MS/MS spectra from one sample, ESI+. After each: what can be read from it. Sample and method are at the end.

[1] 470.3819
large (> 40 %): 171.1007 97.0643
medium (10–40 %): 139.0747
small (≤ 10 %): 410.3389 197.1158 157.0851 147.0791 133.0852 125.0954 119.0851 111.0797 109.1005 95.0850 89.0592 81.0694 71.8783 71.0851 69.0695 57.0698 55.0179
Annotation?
C27H52NO5+; most likely C27H48O5 as [M+NH4]+. No structure assigned. Estimated probability 0.94. tR 720 s.
Peak assignments: m/z 171.1007 C9H15O3+; m/z 157.0851 C8H13O3+; m/z 139.0747 C8H11O2+; m/z 119.0851 C9H11+; m/z 111.0797 C7H11O+; m/z 97.0643 C6H9O+

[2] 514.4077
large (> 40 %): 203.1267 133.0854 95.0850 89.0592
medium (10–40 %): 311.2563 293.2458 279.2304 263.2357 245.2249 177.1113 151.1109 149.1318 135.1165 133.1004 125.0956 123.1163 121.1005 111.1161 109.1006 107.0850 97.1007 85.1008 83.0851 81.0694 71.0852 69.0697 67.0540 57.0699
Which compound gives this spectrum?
Ion formula C29H56NO6+; adduct and structure open. Estimated probability 0.99. tR 723 s.
Peak assignments: m/z 311.2563 C19H35O3+; m/z 293.2458 C19H33O2+; m/z 279.2304 C18H31O2+; m/z 263.2357 C18H31O+; m/z 245.2249 C18H29+; m/z 203.1267 C10H19O4+; m/z 151.1109 C10H15O+; m/z 149.1318 C11H17+; m/z 135.1165 C10H15+; m/z 133.1004 C10H13+; m/z 125.0956 C8H13O+; m/z 123.1163 C9H15+; m/z 121.1005 C9H13+; m/z 111.1161 C8H15+; m/z 109.1006 C8H13+; m/z 107.0850 C8H11+; m/z 97.1007 C7H13+; m/z 95.0850 C7H11+; m/z 85.1008 C6H13+; m/z 83.0851 C6H11+; m/z 81.0694 C6H9+; m/z 71.0852 C5H11+; m/z 69.0697 C5H9+; m/z 67.0540 C5H7+; m/z 57.0699 C4H9+

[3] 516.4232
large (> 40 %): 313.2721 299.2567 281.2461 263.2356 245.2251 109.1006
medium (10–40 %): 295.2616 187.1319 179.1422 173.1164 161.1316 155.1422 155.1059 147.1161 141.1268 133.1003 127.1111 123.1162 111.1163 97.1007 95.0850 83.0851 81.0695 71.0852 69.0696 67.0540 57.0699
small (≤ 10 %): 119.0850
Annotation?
C29H58NO6+; most likely C29H54O6 as [M+NH4]+. No structure assigned. Estimated probability 0.96. tR 732 s.
Peak assignments: m/z 313.2721 C19H37O3+; m/z 299.2567 C18H35O3+; m/z 295.2616 C19H35O2+; m/z 281.2461 C18H33O2+; m/z 263.2356 C18H31O+; m/z 245.2251 C18H29+; m/z 187.1319 C10H19O3+; m/z 179.1422 C12H19O+; m/z 173.1164 C9H17O3+; m/z 161.1316 C12H17+; m/z 155.1422 C10H19O+; m/z 155.1059 C9H15O2+; m/z 147.1161 C11H15+; m/z 141.1268 C9H17O+; m/z 133.1003 C10H13+; m/z 127.1111 C8H15O+; m/z 123.1162 C9H15+; m/z 119.0850 C9H11+; m/z 111.1163 C8H15+; m/z 109.1006 C8H13+; m/z 97.1007 C7H13+; m/z 95.0850 C7H11+; m/z 83.0851 C6H11+; m/z 81.0695 C6H9+; m/z 71.0852 C5H11+; m/z 69.0696 C5H9+; m/z 67.0540 C5H7+; m/z 57.0699 C4H9+

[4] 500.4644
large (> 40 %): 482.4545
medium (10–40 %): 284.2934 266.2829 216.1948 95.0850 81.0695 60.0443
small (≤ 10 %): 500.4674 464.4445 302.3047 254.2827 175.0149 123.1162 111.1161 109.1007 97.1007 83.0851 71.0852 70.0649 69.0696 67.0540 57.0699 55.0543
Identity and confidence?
Ion formula C30H62NO4+; adduct and structure open. Likely class: Sphingolipids. Estimated probability 1.00. tR 733 s.
Peak assignments: m/z 500.4674 precursor; m/z 482.4545 C30H60NO3+ (loss of H2O); m/z 464.4445 C30H58NO2+ (loss of 2 H2O); m/z 284.2934 C18H38NO+; m/z 266.2829 C18H36N+; m/z 254.2827 C17H36N+; m/z 216.1948 C12H26NO2+; m/z 109.1007 C8H13+; m/z 97.1007 C7H13+; m/z 95.0850 C7H11+; m/z 83.0851 C6H11+; m/z 81.0695 C6H9+; m/z 69.0696 C5H9+; m/z 67.0540 C5H7+; m/z 60.0443 C2H6NO+

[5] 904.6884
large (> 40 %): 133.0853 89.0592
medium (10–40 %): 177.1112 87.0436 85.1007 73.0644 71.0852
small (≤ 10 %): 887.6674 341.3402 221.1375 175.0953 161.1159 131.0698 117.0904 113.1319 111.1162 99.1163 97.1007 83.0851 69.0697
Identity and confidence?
C46H98NO15+; most likely C46H94O15 as [M+NH4]+. No structure assigned. Likely class: Organooxygen compounds. Estimated probability 0.94. tR 734 s.
Possible structures for C46H94O15 [M+NH4]+ (probability): CCCCCCCCCCCCCCCCCCOCCOCCOCCOCCOCCOCCOCCOCCOCCOCCOCCOCCOCCOCCO: 0.49; not listed: 0.51
Peak assignments: m/z 341.3402 C22H45O2+; m/z 177.1112 C8H17O4+; m/z 133.0853 C6H13O3+; m/z 117.0904 C6H13O2+; m/z 111.1162 C8H15+; m/z 97.1007 C7H13+; m/z 89.0592 C4H9O2+; m/z 87.0436 C4H7O2+; m/z 85.1007 C6H13+; m/z 83.0851 C6H11+; m/z 73.0644 C4H9O+; m/z 71.0852 C5H11+

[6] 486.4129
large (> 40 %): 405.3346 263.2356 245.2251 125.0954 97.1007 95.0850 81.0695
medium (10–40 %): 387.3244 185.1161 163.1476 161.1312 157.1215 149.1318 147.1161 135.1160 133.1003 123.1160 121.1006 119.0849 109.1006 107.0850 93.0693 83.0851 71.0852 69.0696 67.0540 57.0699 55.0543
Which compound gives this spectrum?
C28H56NO5+; most likely C28H52O5 as [M+NH4]+. No structure assigned. Likely class: Fatty Acyls. Estimated probability 0.97. tR 735 s.
Peak assignments: m/z 405.3346 C26H45O3+ (loss of C2H11NO2); m/z 387.3244 C26H43O2+ (loss of C2H13NO3); m/z 263.2356 C18H31O+; m/z 245.2251 C18H29+; m/z 185.1161 C10H17O3+; m/z 163.1476 C12H19+; m/z 161.1312 C12H17+; m/z 157.1215 C9H17O2+; m/z 149.1318 C11H17+; m/z 147.1161 C11H15+; m/z 135.1160 C10H15+; m/z 133.1003 C10H13+; m/z 125.0954 C8H13O+; m/z 123.1160 C9H15+; m/z 121.1006 C9H13+; m/z 119.0849 C9H11+; m/z 109.1006 C8H13+; m/z 107.0850 C8H11+; m/z 97.1007 C7H13+; m/z 95.0850 C7H11+; m/z 93.0693 C7H9+; m/z 83.0851 C6H11+; m/z 81.0695 C6H9+; m/z 71.0852 C5H11+; m/z 69.0696 C5H9+; m/z 67.0540 C5H7+; m/z 57.0699 C4H9+; m/z 55.0543 C4H7+

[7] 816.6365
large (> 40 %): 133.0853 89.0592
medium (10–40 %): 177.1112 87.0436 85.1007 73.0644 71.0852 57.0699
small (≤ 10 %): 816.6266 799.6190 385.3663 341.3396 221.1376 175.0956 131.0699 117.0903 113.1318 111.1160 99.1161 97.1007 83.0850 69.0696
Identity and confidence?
C42H90NO13+; most likely C42H86O13 as [M+NH4]+. No structure assigned. Likely class: Organooxygen compounds. Estimated probability 0.97. tR 735 s.
Possible structures for C42H86O13 [M+NH4]+ (probability): CCCCCCCCCCCCCCCCCCOCCOCCOCCOCCOCCOCCOCCOCCOCCOCCOCCOCCO: 0.49; not listed: 0.51
Peak assignments: m/z 816.6266 precursor; m/z 341.3396 C22H45O2+; m/z 177.1112 C8H17O4+; m/z 133.0853 C6H13O3+; m/z 131.0699 C6H11O3+; m/z 117.0903 C6H13O2+; m/z 97.1007 C7H13+; m/z 89.0592 C4H9O2+; m/z 87.0436 C4H7O2+; m/z 85.1007 C6H13+; m/z 83.0850 C6H11+; m/z 73.0644 C4H9O+; m/z 71.0852 C5H11+; m/z 57.0699 C4H9+

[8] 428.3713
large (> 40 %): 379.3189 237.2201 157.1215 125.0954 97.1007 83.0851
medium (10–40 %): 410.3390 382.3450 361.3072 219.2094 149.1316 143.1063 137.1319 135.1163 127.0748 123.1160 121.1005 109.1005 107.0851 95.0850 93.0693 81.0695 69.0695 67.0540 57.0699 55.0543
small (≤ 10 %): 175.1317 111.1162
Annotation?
Ion formula C25H50NO4+; adduct and structure open. Likely class: Fatty Acyls. Estimated probability 1.00. tR 736 s.
Peak assignments: m/z 379.3189 C24H43O3+ (loss of CH7NO); m/z 361.3072 C24H41O2+ (loss of CH9NO2); m/z 237.2201 C16H29O+; m/z 219.2094 C16H27+; m/z 175.1317 C9H19O3+; m/z 157.1215 C9H17O2+; m/z 149.1316 C11H17+; m/z 143.1063 C8H15O2+; m/z 137.1319 C10H17+; m/z 135.1163 C10H15+; m/z 127.0748 C7H11O2+; m/z 125.0954 C8H13O+; m/z 123.1160 C9H15+; m/z 121.1005 C9H13+; m/z 111.1162 C8H15+; m/z 109.1005 C8H13+; m/z 107.0851 C8H11+; m/z 97.1007 C7H13+; m/z 95.0850 C7H11+; m/z 93.0693 C7H9+; m/z 83.0851 C6H11+; m/z 81.0695 C6H9+; m/z 69.0695 C5H9+; m/z 67.0540 C5H7+; m/z 57.0699 C4H9+; m/z 55.0543 C4H7+

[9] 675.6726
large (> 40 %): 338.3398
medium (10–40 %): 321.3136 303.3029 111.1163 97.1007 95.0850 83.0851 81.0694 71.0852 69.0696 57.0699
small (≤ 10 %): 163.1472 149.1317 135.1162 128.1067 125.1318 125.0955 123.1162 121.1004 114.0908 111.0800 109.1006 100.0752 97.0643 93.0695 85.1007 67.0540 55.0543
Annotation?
Ion formula C44H87N2O2+; adduct and structure open. Likely class: Fatty Acyls. Estimated probability 0.99. tR 738 s.
Peak assignments: m/z 338.3398 C22H44NO+; m/z 321.3136 C22H41O+; m/z 303.3029 C22H39+; m/z 163.1472 C12H19+; m/z 149.1317 C11H17+; m/z 135.1162 C10H15+; m/z 128.1067 C7H14NO+; m/z 125.1318 C9H17+; m/z 125.0955 C8H13O+; m/z 123.1162 C9H15+; m/z 121.1004 C9H13+; m/z 114.0908 C6H12NO+; m/z 111.1163 C8H15+; m/z 111.0800 C7H11O+; m/z 109.1006 C8H13+; m/z 100.0752 C5H10NO+; m/z 97.1007 C7H13+; m/z 97.0643 C6H9O+; m/z 95.0850 C7H11+; m/z 93.0695 C7H9+; m/z 85.1007 C6H13+; m/z 83.0851 C6H11+; m/z 81.0694 C6H9+; m/z 71.0852 C5H11+; m/z 69.0696 C5H9+; m/z 67.0540 C5H7+; m/z 57.0699 C4H9+; m/z 55.0543 C4H7+

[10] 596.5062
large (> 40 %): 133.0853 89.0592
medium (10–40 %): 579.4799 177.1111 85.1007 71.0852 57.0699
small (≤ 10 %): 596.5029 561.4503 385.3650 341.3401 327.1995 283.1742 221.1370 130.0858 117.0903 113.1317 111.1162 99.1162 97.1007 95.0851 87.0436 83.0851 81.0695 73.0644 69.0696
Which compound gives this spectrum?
C32H70NO8+; most likely C32H66O8 as [M+NH4]+. No structure assigned. Likely class: Organooxygen compounds. Estimated probability 0.99. tR 739 s.
Possible structures for C32H66O8 [M+NH4]+ (probability): CCCCCCCCCCCCCCCCCCOCCOCCOCCOCCOCCOCCOCCO: 0.30; not listed: 0.70
Peak assignments: m/z 596.5029 precursor; m/z 579.4799 C32H67O8+ (loss of NH3); m/z 327.1995 C14H31O8+; m/z 117.0903 C6H13O2+; m/z 97.1007 C7H13+; m/z 85.1007 C6H13+; m/z 83.0851 C6H11+; m/z 73.0644 C4H9O+; m/z 71.0852 C5H11+; m/z 57.0699 C4H9+

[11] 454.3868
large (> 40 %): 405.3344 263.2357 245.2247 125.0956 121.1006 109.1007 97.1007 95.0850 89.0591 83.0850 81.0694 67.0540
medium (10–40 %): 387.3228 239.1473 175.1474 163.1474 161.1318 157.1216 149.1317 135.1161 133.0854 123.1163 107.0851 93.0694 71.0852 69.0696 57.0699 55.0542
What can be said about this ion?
C27H52NO4+; most likely C27H48O4 as [M+NH4]+. No structure assigned. Likely class: Fatty Acyls. Estimated probability 0.99. tR 740 s.
Peak assignments: m/z 405.3344 C26H45O3+ (loss of CH7NO); m/z 387.3228 C26H43O2+ (loss of CH9NO2); m/z 263.2357 C18H31O+; m/z 245.2247 C18H29+; m/z 175.1474 C13H19+; m/z 163.1474 C12H19+; m/z 161.1318 C12H17+; m/z 157.1216 C9H17O2+; m/z 149.1317 C11H17+; m/z 135.1161 C10H15+; m/z 125.0956 C8H13O+; m/z 123.1163 C9H15+; m/z 121.1006 C9H13+; m/z 109.1007 C8H13+; m/z 107.0851 C8H11+; m/z 97.1007 C7H13+; m/z 95.0850 C7H11+; m/z 93.0694 C7H9+; m/z 83.0850 C6H11+; m/z 81.0694 C6H9+; m/z 71.0852 C5H11+; m/z 69.0696 C5H9+; m/z 67.0540 C5H7+; m/z 57.0699 C4H9+; m/z 55.0542 C4H7+

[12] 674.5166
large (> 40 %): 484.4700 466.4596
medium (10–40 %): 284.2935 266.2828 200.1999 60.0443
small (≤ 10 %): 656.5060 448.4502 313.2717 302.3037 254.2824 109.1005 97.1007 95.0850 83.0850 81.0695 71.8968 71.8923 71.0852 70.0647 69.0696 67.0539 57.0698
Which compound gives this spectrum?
C37H72NO9+; most likely C37H71NO9 as [M+H]+. No structure assigned. Likely class: Sphingolipids. Estimated probability 0.96. tR 741 s.
Peak assignments: m/z 484.4700 C30H62NO3+; m/z 466.4596 C30H60NO2+; m/z 448.4502 C30H58NO+; m/z 313.2717 C19H37O3+; m/z 302.3037 C18H40NO2+; m/z 284.2935 C18H38NO+; m/z 266.2828 C18H36N+; m/z 200.1999 C12H26NO+; m/z 109.1005 C8H13+; m/z 95.0850 C7H11+; m/z 81.0695 C6H9+; m/z 60.0443 C2H6NO+

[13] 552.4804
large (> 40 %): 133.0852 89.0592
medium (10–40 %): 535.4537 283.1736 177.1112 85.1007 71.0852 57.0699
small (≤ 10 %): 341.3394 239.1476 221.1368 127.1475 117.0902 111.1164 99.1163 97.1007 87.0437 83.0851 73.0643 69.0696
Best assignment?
C30H66NO7+; most likely C30H62O7 as [M+NH4]+. No structure assigned. Likely class: Organooxygen compounds. Estimated probability 0.99. tR 741 s.
Possible structures for C30H62O7 [M+NH4]+ (probability): CCCCCCCCCCCCCCCCCCOCCOCCOCCOCCOCCOCCO: 0.52; not listed: 0.48
Peak assignments: m/z 535.4537 C30H63O7+ (loss of NH3); m/z 283.1736 C12H27O7+; m/z 99.1163 C7H15+; m/z 97.1007 C7H13+; m/z 85.1007 C6H13+; m/z 83.0851 C6H11+; m/z 73.0643 C4H9O+; m/z 71.0852 C5H11+; m/z 69.0696 C5H9+; m/z 57.0699 C4H9+

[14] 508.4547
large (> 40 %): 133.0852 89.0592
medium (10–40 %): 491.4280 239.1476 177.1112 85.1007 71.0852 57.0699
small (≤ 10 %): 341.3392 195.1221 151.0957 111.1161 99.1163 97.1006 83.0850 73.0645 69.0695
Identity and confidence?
C28H62NO6+; most likely C28H58O6 as [M+NH4]+. No structure assigned. Likely class: Organooxygen compounds. Estimated probability 0.92. tR 742 s.
Possible structures for C28H58O6 [M+NH4]+ (probability): 2-[2-[2-[2-(2-octadecoxyethoxy)ethoxy]ethoxy]ethoxy]ethanol, CCCCCCCCCCCCCCCCCCOCCOCCOCCOCCOCCO: 0.30; not listed: 0.70
Peak assignments: m/z 491.4280 C28H59O6+ (loss of NH3); m/z 239.1476 C10H23O6+; m/z 97.1006 C7H13+; m/z 85.1007 C6H13+; m/z 71.0852 C5H11+; m/z 57.0699 C4H9+

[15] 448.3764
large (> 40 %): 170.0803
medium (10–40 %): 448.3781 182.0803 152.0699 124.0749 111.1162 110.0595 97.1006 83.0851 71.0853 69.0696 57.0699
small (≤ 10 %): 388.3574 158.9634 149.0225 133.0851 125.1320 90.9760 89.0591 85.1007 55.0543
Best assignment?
Ion formula C28H50NO3+; adduct and structure open. Estimated probability 0.95. tR 746 s.
Peak assignments: m/z 448.3781 precursor; m/z 182.0803 C9H12NO3+; m/z 170.0803 C8H12NO3+; m/z 152.0699 C8H10NO2+; m/z 125.1320 C9H17+; m/z 124.0749 C7H10NO+; m/z 111.1162 C8H15+; m/z 110.0595 C6H8NO+; m/z 97.1006 C7H13+; m/z 85.1007 C6H13+; m/z 83.0851 C6H11+; m/z 71.0853 C5H11+; m/z 69.0696 C5H9+; m/z 57.0699 C4H9+; m/z 55.0543 C4H7+

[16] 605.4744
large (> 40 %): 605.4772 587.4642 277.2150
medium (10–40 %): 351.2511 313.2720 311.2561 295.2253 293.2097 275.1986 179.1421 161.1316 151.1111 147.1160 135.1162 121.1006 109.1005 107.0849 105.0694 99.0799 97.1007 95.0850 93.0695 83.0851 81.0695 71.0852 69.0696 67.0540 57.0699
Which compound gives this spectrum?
C37H65O6+; most likely C37H64O6 as [M+H]+. No structure assigned. Estimated probability 0.91. tR 747 s.
Peak assignments: m/z 605.4772 precursor; m/z 587.4642 C37H63O5+ (loss of H2O); m/z 351.2511 C21H35O4+; m/z 313.2720 C19H37O3+; m/z 311.2561 C19H35O3+; m/z 295.2253 C18H31O3+; m/z 293.2097 C18H29O3+; m/z 277.2150 C18H29O2+; m/z 275.1986 C18H27O2+; m/z 179.1421 C12H19O+; m/z 161.1316 C12H17+; m/z 151.1111 C10H15O+; m/z 147.1160 C11H15+; m/z 135.1162 C10H15+; m/z 121.1006 C9H13+; m/z 109.1005 C8H13+; m/z 107.0849 C8H11+; m/z 105.0694 C8H9+; m/z 99.0799 C6H11O+; m/z 97.1007 C7H13+; m/z 95.0850 C7H11+; m/z 93.0695 C7H9+; m/z 83.0851 C6H11+; m/z 81.0695 C6H9+; m/z 71.0852 C5H11+; m/z 69.0696 C5H9+; m/z 67.0540 C5H7+; m/z 57.0699 C4H9+

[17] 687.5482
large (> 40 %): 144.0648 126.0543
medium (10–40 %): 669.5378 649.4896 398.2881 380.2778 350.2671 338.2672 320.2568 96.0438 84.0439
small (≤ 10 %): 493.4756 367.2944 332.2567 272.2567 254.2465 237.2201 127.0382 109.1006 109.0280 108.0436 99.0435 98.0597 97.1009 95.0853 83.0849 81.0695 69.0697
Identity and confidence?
C38H75N2O8+; most likely C38H74N2O8 as [M+H]+. No structure assigned. Estimated probability 0.82. tR 748 s.
Possible structures for C38H74N2O8 [M+H]+ (probability): CC(C)CCCCCCCCCCC(O)CC(=O)NC1C(O)OC(CO)C(O)C1NC(=O)CC(O)CCCCCCCCCCC(C)C (in silico): 0.06; CCCCCCCCCCCCCC(O)CC(=O)NC1C(O)OC(CO)C(O)C1NC(=O)CC(O)CCCCCCCCCCCCC (in silico): 0.05; not listed: 0.89
Peak assignments: m/z 669.5378 C38H73N2O7+ (loss of H2O); m/z 398.2881 C22H40NO5+; m/z 350.2671 C21H36NO3+; m/z 338.2672 C20H36NO3+; m/z 332.2567 C21H34NO2+; m/z 320.2568 C20H34NO2+; m/z 272.2567 C16H34NO2+; m/z 254.2465 C16H32NO+; m/z 144.0648 C6H10NO3+; m/z 126.0543 C6H8NO2+; m/z 109.0280 C6H5O2+; m/z 99.0435 C5H7O2+; m/z 98.0597 C5H8NO+; m/z 96.0438 C5H6NO+; m/z 84.0439 C4H6NO+

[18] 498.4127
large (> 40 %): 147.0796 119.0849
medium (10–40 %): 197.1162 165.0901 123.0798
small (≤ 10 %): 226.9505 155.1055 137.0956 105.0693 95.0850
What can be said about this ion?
Ion formula C29H56NO5+; adduct and structure open. Another ion of the same compound would help confirm this. Estimated probability 0.93. tR 751 s.
Peak assignments: m/z 197.1162 C11H17O3+; m/z 165.0901 C10H13O2+; m/z 147.0796 C10H11O+; m/z 123.0798 C8H11O+; m/z 119.0849 C9H11+; m/z 105.0693 C8H9+; m/z 95.0850 C7H11+

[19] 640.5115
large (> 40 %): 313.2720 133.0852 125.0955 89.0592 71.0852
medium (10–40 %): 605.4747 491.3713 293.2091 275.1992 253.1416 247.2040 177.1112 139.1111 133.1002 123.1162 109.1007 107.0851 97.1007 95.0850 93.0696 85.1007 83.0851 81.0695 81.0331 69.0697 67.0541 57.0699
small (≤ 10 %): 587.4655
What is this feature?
C37H70NO7+; most likely C37H66O7 as [M+NH4]+. No structure assigned. Estimated probability 0.98. tR 756 s.
Peak assignments: m/z 605.4747 C37H65O6+ (loss of H2O + NH3); m/z 587.4655 C37H63O5+ (loss of 2 H2O + NH3); m/z 313.2720 C19H37O3+; m/z 293.2091 C18H29O3+; m/z 275.1992 C18H27O2+; m/z 253.1416 C14H21O4+; m/z 247.2040 C17H27O+; m/z 139.1111 C9H15O+; m/z 133.1002 C10H13+; m/z 125.0955 C8H13O+; m/z 123.1162 C9H15+; m/z 109.1007 C8H13+; m/z 107.0851 C8H11+; m/z 97.1007 C7H13+; m/z 95.0850 C7H11+; m/z 93.0696 C7H9+; m/z 85.1007 C6H13+; m/z 83.0851 C6H11+; m/z 81.0695 C6H9+; m/z 81.0331 C5H5O+; m/z 71.0852 C5H11+; m/z 69.0697 C5H9+; m/z 67.0541 C5H7+; m/z 57.0699 C4H9+

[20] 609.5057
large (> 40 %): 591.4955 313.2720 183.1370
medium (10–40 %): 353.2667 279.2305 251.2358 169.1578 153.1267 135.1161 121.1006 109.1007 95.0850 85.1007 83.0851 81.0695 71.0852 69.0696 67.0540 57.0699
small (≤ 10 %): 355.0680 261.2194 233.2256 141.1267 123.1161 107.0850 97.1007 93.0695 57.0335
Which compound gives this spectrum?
C37H69O6+; most likely C37H68O6 as [M+H]+. No structure assigned. Likely class: Glycerolipids. Estimated probability 0.95. tR 761 s.
Peak assignments: m/z 591.4955 C37H67O5+ (loss of H2O); m/z 353.2667 C21H37O4+; m/z 313.2720 C19H37O3+; m/z 279.2305 C18H31O2+; m/z 261.2194 C18H29O+; m/z 251.2358 C17H31O+; m/z 233.2256 C17H29+; m/z 183.1370 C11H19O2+; m/z 169.1578 C11H21O+; m/z 153.1267 C10H17O+; m/z 141.1267 C9H17O+; m/z 135.1161 C10H15+; m/z 123.1161 C9H15+; m/z 121.1006 C9H13+; m/z 109.1007 C8H13+; m/z 107.0850 C8H11+; m/z 97.1007 C7H13+; m/z 95.0850 C7H11+; m/z 93.0695 C7H9+; m/z 85.1007 C6H13+; m/z 83.0851 C6H11+; m/z 81.0695 C6H9+; m/z 71.0852 C5H11+; m/z 69.0696 C5H9+; m/z 67.0540 C5H7+; m/z 57.0699 C4H9+; m/z 57.0335 C3H5O+

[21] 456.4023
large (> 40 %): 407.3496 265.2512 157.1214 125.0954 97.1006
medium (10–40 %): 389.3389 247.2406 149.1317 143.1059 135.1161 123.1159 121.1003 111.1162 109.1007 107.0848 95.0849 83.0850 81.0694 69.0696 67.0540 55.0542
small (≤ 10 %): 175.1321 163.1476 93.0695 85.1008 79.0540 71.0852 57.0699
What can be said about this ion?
Ion formula C27H54NO4+; adduct and structure open. Estimated probability 1.00. tR 764 s.
Peak assignments: m/z 407.3496 C26H47O3+ (loss of CH7NO); m/z 389.3389 C26H45O2+ (loss of CH9NO2); m/z 265.2512 C18H33O+; m/z 247.2406 C18H31+; m/z 175.1321 C9H19O3+; m/z 163.1476 C12H19+; m/z 157.1214 C9H17O2+; m/z 149.1317 C11H17+; m/z 143.1059 C8H15O2+; m/z 135.1161 C10H15+; m/z 125.0954 C8H13O+; m/z 123.1159 C9H15+; m/z 121.1003 C9H13+; m/z 111.1162 C8H15+; m/z 109.1007 C8H13+; m/z 107.0848 C8H11+; m/z 97.1006 C7H13+; m/z 95.0849 C7H11+; m/z 93.0695 C7H9+; m/z 85.1008 C6H13+; m/z 83.0850 C6H11+; m/z 81.0694 C6H9+; m/z 79.0540 C6H7+; m/z 71.0852 C5H11+; m/z 69.0696 C5H9+; m/z 67.0540 C5H7+; m/z 57.0699 C4H9+; m/z 55.0542 C4H7+

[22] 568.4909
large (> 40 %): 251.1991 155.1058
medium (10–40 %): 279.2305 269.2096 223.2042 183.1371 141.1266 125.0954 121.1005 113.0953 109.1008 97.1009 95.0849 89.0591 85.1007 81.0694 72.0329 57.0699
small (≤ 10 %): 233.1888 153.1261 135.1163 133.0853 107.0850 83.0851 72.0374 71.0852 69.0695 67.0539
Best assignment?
Best ion formula, uncertain: C34H66NO5+. Estimated probability 0.58. tR 765 s.
Peak assignments: m/z 279.2305 C18H31O2+; m/z 269.2096 C16H29O3+; m/z 251.1991 C16H27O2+; m/z 233.1888 C16H25O+; m/z 223.2042 C15H27O+; m/z 183.1371 C11H19O2+; m/z 155.1058 C9H15O2+; m/z 153.1261 C10H17O+; m/z 141.1266 C9H17O+; m/z 135.1163 C10H15+; m/z 125.0954 C8H13O+; m/z 121.1005 C9H13+; m/z 113.0953 C7H13O+; m/z 109.1008 C8H13+; m/z 107.0850 C8H11+; m/z 97.1009 C7H13+; m/z 95.0849 C7H11+; m/z 85.1007 C6H13+; m/z 83.0851 C6H11+; m/z 81.0694 C6H9+; m/z 71.0852 C5H11+; m/z 69.0695 C5H9+; m/z 67.0539 C5H7+; m/z 57.0699 C4H9+

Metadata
Source given for the study: environmental samples
Preparation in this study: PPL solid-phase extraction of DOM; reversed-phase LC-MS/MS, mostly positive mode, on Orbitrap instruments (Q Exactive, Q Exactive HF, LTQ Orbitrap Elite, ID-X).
Extract: PPL solid-phase extraction
Material: algae extract
Method: laboratory 30
Study: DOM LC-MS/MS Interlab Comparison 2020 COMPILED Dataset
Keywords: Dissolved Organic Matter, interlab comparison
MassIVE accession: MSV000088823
